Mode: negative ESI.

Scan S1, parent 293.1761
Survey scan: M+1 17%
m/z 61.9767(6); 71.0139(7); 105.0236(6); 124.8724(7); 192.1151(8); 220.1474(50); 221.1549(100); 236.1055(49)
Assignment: Unassigned. Eluted at 6.7 min. Collision energy 77.

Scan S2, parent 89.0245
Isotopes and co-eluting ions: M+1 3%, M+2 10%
m/z 43.0190(43) <C2H3O- (CH2O2 lost)>; 64.9272(7); 89.0246(100) <C3H5O3- (precursor)>
Assignment: Composition C3H5O3-; not identified further. (p = 1.00). Eluted at 6.8 min. Collision energy 77.

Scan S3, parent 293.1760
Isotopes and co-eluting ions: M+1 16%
m/z 59.0655(6); 71.0142(6) <C3H3O2->; 75.9384(6); 173.1219(6); 220.1467(51) <C14H20O2-•>; 221.1551(100) <C14H21O2- (C3H4O2 lost)>; 236.1056(59) <C13H16O4-•>
Assignment: The ion is best explained as C17H25O4-. Eluted at 6.8 min. Collision energy 77.

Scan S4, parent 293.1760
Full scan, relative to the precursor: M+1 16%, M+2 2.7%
m/z 73.0838(4); 175.1562(4); 192.1156(9); 220.1466(43) <C14H20O2-•>; 221.1549(100) <C14H21O2- (C3H4O2 lost)>; 236.1058(57) <C13H16O4-•>
Assignment: The ion is best explained as C17H25O4-. Eluted at 6.9 min. Collision energy 77.

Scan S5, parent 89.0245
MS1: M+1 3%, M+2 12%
m/z 43.0191(32) <C2H3O- (CH2O2 lost)>; 59.0138(7) <C2H3O2- (CH2O lost)>; 65.0732(7); 72.9976(8); 89.0246(100) <C3H5O3- (precursor)>
Assignment: Composition C3H5O3-; not identified further. (p = 1.00). Eluted at 6.9 min. Collision energy 77.

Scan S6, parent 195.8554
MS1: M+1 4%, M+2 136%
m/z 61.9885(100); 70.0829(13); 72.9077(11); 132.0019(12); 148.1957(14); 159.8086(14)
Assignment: Unknown. Eluted at 7.0 min. Collision energy 77.

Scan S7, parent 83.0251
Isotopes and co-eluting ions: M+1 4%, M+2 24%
m/z 41.0146(33); 44.0209(9); 68.0019(10) <C2N2O-•>; 83.0253(100) <C3H3N2O- (precursor)>
Assignment: Ion C3H3N2O-, likely [M-H]- of C3H4N2O; structure open. (p = 0.97). Eluted at 7.0 min. Collision energy 77.
Chance of each structure for C3H4N2O [M-H]-: 0.29 N-cyanoacetamide, CC(=O)NC#N; 0.71 other

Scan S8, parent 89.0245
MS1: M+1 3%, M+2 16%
m/z 43.0190(48) <C2H3O- (CH2O2 lost)>; 46.0177(7); 57.9617(7); 89.0247(100) <C3H5O3- (precursor)>
Assignment: Composition C3H5O3-; not identified further. (p = 1.00). Eluted at 7.1 min. Collision energy 77.

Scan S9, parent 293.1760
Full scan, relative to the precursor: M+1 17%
m/z 119.0605(7); 192.1153(11) <C12H16O2-•>; 220.1470(64) <C14H20O2-•>; 221.1551(100) <C14H21O2- (C3H4O2 lost)>; 236.1052(61) <C13H16O4-•>
Assignment: Formula only (level 4): ion C17H25O4-; adduct uncertain. Eluted at 7.1 min. Collision energy 77.

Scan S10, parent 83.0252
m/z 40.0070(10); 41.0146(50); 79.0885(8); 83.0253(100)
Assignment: Composition C3H3N2O-; not identified further. (p = 1.00). Eluted at 7.2 min. Collision energy 77.

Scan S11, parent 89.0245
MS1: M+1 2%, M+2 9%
m/z 43.0190(44) <C2H3O- (CH2O2 lost)>; 51.8955(7); 66.0300(7); 89.0246(100) <C3H5O3- (precursor)>
Assignment: Composition C3H5O3-; not identified further. (p = 1.00). Eluted at 7.3 min. Collision energy 77.

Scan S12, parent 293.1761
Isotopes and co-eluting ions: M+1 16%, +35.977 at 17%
m/z 71.0143(7) <C3H3O2->; 214.9151(6); 220.1471(48) <C14H20O2-•>; 221.1549(100) <C14H21O2- (C3H4O2 lost)>; 221.1818(4); 236.1055(61) <C13H16O4-•>; 274.8819(9)
Assignment: Formula only (level 4): ion C17H25O4-; adduct uncertain. Eluted at 7.5 min. Collision energy 77.

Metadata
Organism or sample type: Escherichia coli
Instrument: Thermo Orbitrap Exploris 240
Sample: material: bacterial cell pellet; strain: clinical isolate; time: 2 h; treatment: untreated growth control; sample source: E coli bacteria medium supernatant; timepoint: 2h
Data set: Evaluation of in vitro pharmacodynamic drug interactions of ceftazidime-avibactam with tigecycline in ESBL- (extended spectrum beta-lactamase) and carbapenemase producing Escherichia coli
